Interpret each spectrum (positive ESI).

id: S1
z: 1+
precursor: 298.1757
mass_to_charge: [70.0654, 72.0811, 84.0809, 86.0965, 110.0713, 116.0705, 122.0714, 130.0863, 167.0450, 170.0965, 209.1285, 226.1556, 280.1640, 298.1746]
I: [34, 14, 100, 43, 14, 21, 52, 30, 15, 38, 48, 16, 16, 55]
ann: ["C4H8N+", "C4H10N+", "C5H10N+", "C5H12N+", "C5H8N3+ (C9H16O4 lost)", "C5H10NO2+ (C9H14N2O2 lost)", "C6H8N3+ (C8H16O4 lost)", "C6H12NO2+ (C8H12N2O2 lost)", "C7H7N2O3+ (C7H17NO lost)", "C12H12N+ (C2H12N2O4 lost)", "C11H17N2O2+ (C3H7NO2 lost)", "C11H20N3O2+ (C3H4O2 lost)", "C14H22N3O3+ (H2O lost)", "C14H24N3O4+ (precursor)"]
-> Likely formula C14H23N3O4 ([M+H]+, ion C14H24N3O4+). Confidence 0.81. RT = 1.1 min

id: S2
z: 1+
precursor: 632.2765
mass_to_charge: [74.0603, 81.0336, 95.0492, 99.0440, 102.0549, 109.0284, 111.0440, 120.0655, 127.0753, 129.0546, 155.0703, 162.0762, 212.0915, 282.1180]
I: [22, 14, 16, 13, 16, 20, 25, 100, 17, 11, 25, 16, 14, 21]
ann: ["C3H8NO+", "C5H5O+", "C6H7O+", "C5H7O2+", "C4H8NO2+", "C6H5O2+", "C6H7O2+", "C4H10NO3+", "C7H11O2+", "C6H9O3+", "C8H11O3+", "C6H12NO4+", "C10H14NO4+", "C10H20NO8+"]
-> The ion is C25H46NO17+. Confidence 0.94. RT = 0.5 min

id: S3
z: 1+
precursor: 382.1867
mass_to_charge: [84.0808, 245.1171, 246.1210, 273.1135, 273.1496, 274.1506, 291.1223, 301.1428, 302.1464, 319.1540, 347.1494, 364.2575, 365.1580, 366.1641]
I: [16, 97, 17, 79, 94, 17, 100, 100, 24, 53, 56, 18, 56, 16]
ann: [null, "C15H17O3+ (C4H11NO4 lost)", null, "C16H17O4+ (C3H11NO3 lost)", "C17H21O3+ (C2H7NO4 lost)", null, "C16H19O5+ (C3H9NO2 lost)", "C18H21O4+ (CH7NO3 lost)", null, "C18H23O5+ (CH5NO2 lost)", "C19H23O6+ (H2O + NH3 lost)", null, "C19H25O7+ (NH3 lost)", null]
-> Likely formula C19H24O7 ([M+NH4]+, ion C19H28NO7+). Confidence 0.97. RT = 3.3 min

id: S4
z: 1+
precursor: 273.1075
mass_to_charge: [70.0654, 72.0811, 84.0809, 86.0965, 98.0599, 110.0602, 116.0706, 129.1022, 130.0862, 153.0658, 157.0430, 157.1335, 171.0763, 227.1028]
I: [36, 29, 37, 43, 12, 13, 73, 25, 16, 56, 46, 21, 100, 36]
ann: ["C4H8N+", "C4H10N+", "C5H10N+ (C6H7NO6 lost)", "C5H12N+ (C6H5NO6 lost)", "C5H8NO+ (C6H9NO5 lost)", "C6H8NO+ (C5H9NO5 lost)", "C5H10NO2+ (C6H7NO4 lost)", "C6H13N2O+ (C5H4O5 lost)", "C6H12NO2+ (C5H5NO4 lost)", "C7H9N2O2+ (C4H8O4 lost)", null, "C8H17N2O+ (C3O5 lost)", "C7H11N2O3+ (C4H6O3 lost)", "C10H15N2O4+ (CH2O2 lost)"]
-> The ion is C11H17N2O6+. Confidence 0.99. RT = 0.6 min

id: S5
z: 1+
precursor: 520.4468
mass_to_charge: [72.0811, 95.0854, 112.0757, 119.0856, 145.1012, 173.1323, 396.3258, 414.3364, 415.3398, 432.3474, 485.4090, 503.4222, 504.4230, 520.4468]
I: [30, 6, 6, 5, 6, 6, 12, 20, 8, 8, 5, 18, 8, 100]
ann: ["C4H10N+", "C7H11+", "C6H10NO+", "C9H11+", "C11H13+", "C13H17+", null, null, null, "C27H46NO3+ (C4H12N2 lost)", "C31H53N2O2+ (H2O + NH3 lost)", "C31H55N2O3+ (NH3 lost)", null, "C31H58N3O3+ (precursor)"]
-> Likely formula C31H57N3O3 ([M+H]+, ion C31H58N3O3+). Confidence 0.99. RT = 3.5 min.
Structure candidates for C31H57N3O3 [M+H]+, most likely first: CC(CCC(=O)O)C1CCC2C3C(O)CC4CC(NCCCNCCCCN)CCC4(C)C3CCC12C (0.09) | CC(CCC(=O)NCCCNCCCCN)C1CCC2C3CC(O)C4CC(O)CCC4(C)C3CCC12C (in silico) (0.06) | something else (0.85)

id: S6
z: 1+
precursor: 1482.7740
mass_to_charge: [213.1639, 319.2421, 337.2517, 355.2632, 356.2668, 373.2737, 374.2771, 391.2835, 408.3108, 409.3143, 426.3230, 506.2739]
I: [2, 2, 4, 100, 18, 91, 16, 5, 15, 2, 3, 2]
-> No confident match or formula. RT = 3.7 min

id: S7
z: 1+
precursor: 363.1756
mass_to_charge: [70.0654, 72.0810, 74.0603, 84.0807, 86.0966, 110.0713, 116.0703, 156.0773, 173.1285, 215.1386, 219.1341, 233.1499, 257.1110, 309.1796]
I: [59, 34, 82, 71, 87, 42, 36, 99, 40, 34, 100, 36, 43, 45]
ann: ["C4H8N+", "C4H10N+", "C3H8NO+", "C5H10N+", "C5H12N+", null, "C5H10NO2+", null, "C8H17N2O2+ (C7H10O6 lost)", "C10H19N2O3+ (C5H8O5 lost)", "C9H19N2O4+ (C6H8O4 lost)", "C10H21N2O4+ (C5H6O4 lost)", null, null]
-> The ion is C15H27N2O8+. Another ion of the same compound would help confirm this. Confidence 0.90. RT = 1.0 min

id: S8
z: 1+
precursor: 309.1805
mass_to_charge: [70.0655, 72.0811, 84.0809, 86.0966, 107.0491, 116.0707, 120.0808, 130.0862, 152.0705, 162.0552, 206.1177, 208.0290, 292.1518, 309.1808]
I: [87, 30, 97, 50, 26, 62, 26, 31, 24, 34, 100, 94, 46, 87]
ann: ["C4H8N+", "C4H10N+", "C5H10N+", "C5H12N+", "C7H7O+", "C5H10NO2+ (C11H15NO2 lost)", "C8H10N+ (C8H15NO4 lost)", "C6H12NO2+ (C10H13NO2 lost)", "C8H10NO2+ (C8H15NO2 lost)", "C9H8NO2+ (C7H17NO2 lost)", "C12H16NO2+ (C4H9NO2 lost)", null, null, "C16H25N2O4+ (precursor)"]
-> The ion is C16H25N2O4+. Confidence 0.98. RT = 1.6 min

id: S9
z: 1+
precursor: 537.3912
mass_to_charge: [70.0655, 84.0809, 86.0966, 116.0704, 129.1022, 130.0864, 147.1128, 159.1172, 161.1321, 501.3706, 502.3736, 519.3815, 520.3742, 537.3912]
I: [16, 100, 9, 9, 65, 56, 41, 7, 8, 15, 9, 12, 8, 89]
ann: ["C4H8N+", "C5H10N+", "C5H12N+", "C5H10NO2+", "C6H13N2O+", "C6H12NO2+", "C6H15N2O2+", "C12H15+", "C12H17+", "C30H49N2O4+ (2 H2O lost)", null, "C30H51N2O5+ (H2O lost)", null, "C30H53N2O6+ (precursor)"]
-> Likely formula C30H52N2O6 ([M+H]+, ion C30H53N2O6+). Likely class: Steroids and steroid derivatives. Confidence 0.97. RT = 3.0 min.
Structure candidates for C30H52N2O6 [M+H]+, most likely first: Lys-bMCA, CC(CCC(=O)NC(CCCCN)C(=O)O)C1CCC2C3C(O)C(O)C4CC(O)CCC4(C)C3CCC12C (in silico) (0.07) | Lys-CA, CC(CCC(=O)NC(CCCCN)C(=O)O)C1CCC2C3C(O)CC4CC(O)CCC4(C)C3CC(O)C12C (0.05) | something else (0.88)

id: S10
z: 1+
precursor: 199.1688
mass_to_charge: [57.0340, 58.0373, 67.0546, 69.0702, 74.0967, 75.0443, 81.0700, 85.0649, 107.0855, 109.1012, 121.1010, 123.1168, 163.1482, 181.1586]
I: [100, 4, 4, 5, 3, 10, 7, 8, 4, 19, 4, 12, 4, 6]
ann: ["C3H5O+ (C9H18O lost)", null, "C5H7+ (C7H16O2 lost)", "C5H9+ (C7H14O2 lost)", null, "C3H7O2+ (C9H16 lost)", "C6H9+ (C6H14O2 lost)", "C5H9O+ (C7H14O lost)", "C8H11+ (C4H12O2 lost)", "C8H13+ (C4H10O2 lost)", null, "C9H15+ (C3H8O2 lost)", "C12H19+ (2 H2O lost)", "C12H21O+ (H2O lost)"]
-> The ion is C12H23O2+. Confidence 1.00. RT = 4.3 min

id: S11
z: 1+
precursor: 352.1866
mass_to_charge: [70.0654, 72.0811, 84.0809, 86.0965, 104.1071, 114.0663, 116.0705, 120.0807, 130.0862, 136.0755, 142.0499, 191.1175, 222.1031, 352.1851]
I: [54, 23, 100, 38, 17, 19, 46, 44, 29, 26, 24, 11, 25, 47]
ann: ["C4H8N+", "C4H10N+", "C5H10N+", "C5H12N+", "C5H14NO+", "C4H8N3O+", "C5H10NO2+", "C8H10N+", "C6H12NO2+", "C8H10NO+", "C6H8NO3+", "C11H15N2O+ (C6H11NO4 lost)", "C14H12N3+ (C3H14O5 lost)", "C17H26N3O5+ (precursor)"]
-> Best ion formula, uncertain: C17H26N3O5+. Confidence 0.59. RT = 0.8 min

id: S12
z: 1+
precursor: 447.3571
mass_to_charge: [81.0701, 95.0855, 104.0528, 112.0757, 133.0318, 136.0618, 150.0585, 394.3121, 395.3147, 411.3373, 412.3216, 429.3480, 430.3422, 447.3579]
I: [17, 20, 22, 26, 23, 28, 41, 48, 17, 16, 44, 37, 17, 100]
ann: ["C6H9+", "C7H11+", null, "C6H10NO+", null, null, null, "C27H40NO+ (2 H2O + NH3 lost)", null, "C27H43N2O+ (2 H2O lost)", "C27H42NO2+ (H2O + NH3 lost)", "C27H45N2O2+ (H2O lost)", null, "C27H47N2O3+ (precursor)"]
-> The ion is C27H47N2O3+. Likely class: Steroids and steroid derivatives. Confidence 0.98. RT = 3.3 min.
Structure candidates, most likely first: 1,3-diaminopropane-CA, CC(CCC(=O)NCCCN)C1CCC2C3C(O)CC4CC(O)CCC4(C)C3CC(O)C12C as [M+H-H2O]+ (0.08) | CC(CCC(=O)NCCCN)C1CCC2C3C=CC4CC(O)CCC4(C)C3CC(O)C12C as [M+H]+ (in silico) (0.04) | something else (0.88)

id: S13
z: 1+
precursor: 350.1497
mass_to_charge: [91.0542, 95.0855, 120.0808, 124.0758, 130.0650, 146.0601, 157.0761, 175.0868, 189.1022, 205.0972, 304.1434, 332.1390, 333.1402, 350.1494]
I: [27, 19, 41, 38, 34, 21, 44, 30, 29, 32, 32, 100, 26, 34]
ann: ["C7H7+", "C7H11+", "C8H10N+", "C7H10NO+", "C9H8N+", "C9H8NO+", "C10H9N2+ (C10H11NO3 lost)", "C10H11N2O+ (C10H9NO2 lost)", "C11H13N2O+ (C9H7NO2 lost)", "C11H13N2O2+ (C9H7NO lost)", "C19H18N3O+ (CH2O2 lost)", "C20H18N3O2+ (H2O lost)", null, "C20H20N3O3+ (precursor)"]
-> Likely formula C20H19N3O3 ([M+H]+, ion C20H20N3O3+). Confidence 0.94. RT = 3.1 min.
Structure candidates for C20H19N3O3 [M+H]+, most likely first: O=C1NC(Cc2ccccc2)C(=O)N2C1CC1(O)c3ccccc3NC21 (0.50) | O=C1NC(Cc2cn(O)c3ccccc23)C(=O)NC1Cc1ccccc1 (0.06) | something else (0.44)

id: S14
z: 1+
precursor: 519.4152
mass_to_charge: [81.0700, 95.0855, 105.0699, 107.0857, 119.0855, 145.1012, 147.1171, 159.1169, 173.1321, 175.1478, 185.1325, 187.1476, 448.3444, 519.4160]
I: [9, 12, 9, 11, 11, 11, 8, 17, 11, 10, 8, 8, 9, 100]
ann: ["C6H9+", "C7H11+", "C8H9+", "C8H11+", "C9H11+", "C11H13+", "C11H15+", "C12H15+", "C13H17+", "C13H19+", "C14H17+", "C14H19+", null, "C31H55N2O4+ (precursor)"]
-> Likely formula C31H54N2O4 ([M+H]+, ion C31H55N2O4+). Confidence 0.83. RT = 3.6 min

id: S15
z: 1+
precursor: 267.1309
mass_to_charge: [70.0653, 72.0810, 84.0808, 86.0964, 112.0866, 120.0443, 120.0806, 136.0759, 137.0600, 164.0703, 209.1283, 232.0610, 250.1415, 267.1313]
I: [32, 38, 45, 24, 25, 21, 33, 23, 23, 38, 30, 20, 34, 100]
ann: ["C4H8N+ (C7H12NNaO4 lost)", "C4H10N+ (C7H10NNaO4 lost)", "C5H10N+ (C6H10NNaO4 lost)", "C5H12N+ (C6H8NNaO4 lost)", null, "C7H6NO+ (C4H14NNaO3 lost)", "C8H10N+ (C3H10NNaO4 lost)", "C8H10NO+ (C3H10NNaO3 lost)", "C8H9O2+ (C3H11N2NaO2 lost)", "C9H10NO2+ (C2H10NNaO2 lost)", "C11H17N2O2+ (H3NaO2 lost)", null, null, "C11H20N2NaO4+ (precursor)"]
-> Likely formula C11H20N2O4 ([M+Na]+, ion C11H20N2NaO4+). Likely class: Carboxylic acids and derivatives. Another ion of the same compound would help confirm this. Confidence 0.92. RT = 0.9 min

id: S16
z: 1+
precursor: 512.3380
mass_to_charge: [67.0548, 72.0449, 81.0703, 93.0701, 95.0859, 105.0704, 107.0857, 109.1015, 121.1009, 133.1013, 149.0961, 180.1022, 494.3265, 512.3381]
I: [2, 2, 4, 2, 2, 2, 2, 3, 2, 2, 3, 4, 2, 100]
ann: ["C5H7+", "C3H6NO+", "C6H9+", "C7H9+", "C7H11+", "C8H9+", "C8H11+", "C8H13+", null, null, "C10H13O+", "C10H14NO2+", "C31H44NO4+ (H2O lost)", "C31H46NO5+ (precursor)"]
-> Best ion formula, uncertain: C31H46NO5+. Another ion of the same compound would help confirm this. Confidence 0.68. RT = 4.5 min

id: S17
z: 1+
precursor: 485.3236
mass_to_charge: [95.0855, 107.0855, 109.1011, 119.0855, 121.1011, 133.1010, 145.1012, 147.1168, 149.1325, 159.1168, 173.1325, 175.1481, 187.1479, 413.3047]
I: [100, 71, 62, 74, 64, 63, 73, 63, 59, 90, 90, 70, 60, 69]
ann: ["C7H11+", "C8H11+", "C8H13+", "C9H11+", null, null, "C11H13+", "C11H15+", "C11H17+", "C12H15+", "C13H17+", "C13H19+", "C14H19+", null]
-> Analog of 3-O-Acetyl-16alpha-hydroxytrametenolic acid (CC(=O)OC1CCC2(C)C3=C(CCC2C1(C)C)C1(C)CC(O)C(C(CCC=C(C)C)C(=O)O)C1(C)CC3); mass difference -30.0470, -C2H6. Likely C30H44O5, observed as [M+H]+. The formula is firmer than the structure. RT = 4.0 min

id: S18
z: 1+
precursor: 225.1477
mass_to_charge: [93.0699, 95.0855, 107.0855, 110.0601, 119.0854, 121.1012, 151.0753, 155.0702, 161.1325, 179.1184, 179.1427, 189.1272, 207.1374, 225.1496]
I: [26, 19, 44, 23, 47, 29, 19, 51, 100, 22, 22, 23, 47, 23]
ann: ["C7H9+ (C6H12O3 lost)", "C7H11+ (C6H10O3 lost)", "C8H11+ (C5H10O3 lost)", null, "C9H11+ (C4H10O3 lost)", null, "C9H11O2+ (C4H10O lost)", "C8H11O3+ (C5H10 lost)", "C12H17+ (CH2O2 + H2O lost)", null, "C12H19O+ (CH2O2 lost)", "C13H17O+ (2 H2O lost)", "C13H19O2+ (H2O lost)", "C13H21O3+ (precursor)"]
-> Level 4: C13H21O3+. RT = 1.7 min

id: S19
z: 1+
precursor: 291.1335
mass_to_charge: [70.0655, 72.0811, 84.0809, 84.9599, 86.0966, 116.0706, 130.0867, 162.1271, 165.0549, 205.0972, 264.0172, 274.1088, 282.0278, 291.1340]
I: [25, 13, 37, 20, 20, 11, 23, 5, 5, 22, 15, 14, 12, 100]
ann: ["C4H8N+", "C4H10N+", "C5H10N+", null, "C5H12N+", "C5H10NO2+ (C10H9NO2 lost)", "C6H12NO2+ (C9H7NO2 lost)", "C11H16N+ (C4H3NO4 lost)", "C9H9O3+ (C6H10N2O lost)", "C11H13N2O2+ (C4H6O2 lost)", null, "C15H16NO4+ (NH3 lost)", null, "C15H19N2O4+ (precursor)"]
-> The ion is C15H19N2O4+. Confidence 0.91. RT = 1.2 min

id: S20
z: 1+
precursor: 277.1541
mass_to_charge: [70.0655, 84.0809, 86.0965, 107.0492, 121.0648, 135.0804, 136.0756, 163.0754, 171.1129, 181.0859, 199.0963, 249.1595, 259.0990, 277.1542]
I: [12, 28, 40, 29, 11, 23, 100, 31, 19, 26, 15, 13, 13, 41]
ann: ["C4H8N+", "C5H10N+ (C10H11NO3 lost)", "C5H12N+ (C10H9NO3 lost)", "C7H7O+ (C8H14N2O2 lost)", "C8H9O+ (C7H12N2O2 lost)", "C9H11O+ (C6H10N2O2 lost)", "C8H10NO+ (C7H11NO2 lost)", "C10H11O2+ (C5H10N2O lost)", "C8H15N2O2+ (C7H6O lost)", "C10H13O3+ (C5H8N2 lost)", null, "C14H21N2O2+ (CO lost)", null, "C15H21N2O3+ (precursor)"]
-> Likely formula C15H20N2O3 ([M+H]+, ion C15H21N2O3+). Likely class: Carboxylic acids and derivatives. Confidence 0.92. RT = 2.0 min.
Structure candidates for C15H20N2O3 [M+H]+, most likely first: Cyclo(Tyr-Leu), CC(C)CC1NC(=O)C(Cc2ccc(O)cc2)NC1=O (0.11) | CCC(C)C1NC(=O)C(Cc2ccc(O)cc2)NC1=O (0.04) | something else (0.85)

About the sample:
Sample origin: Mus musculus
MS platform: Q Exactive
Study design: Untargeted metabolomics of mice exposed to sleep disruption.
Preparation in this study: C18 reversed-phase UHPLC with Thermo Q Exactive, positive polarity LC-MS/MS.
Treatment: sleep disruption (group not specified)
Method: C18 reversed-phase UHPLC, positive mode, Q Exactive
Strain: C57BL/6N
Project: ONR MouseStudy
Tags: Sleep disruption
Accession: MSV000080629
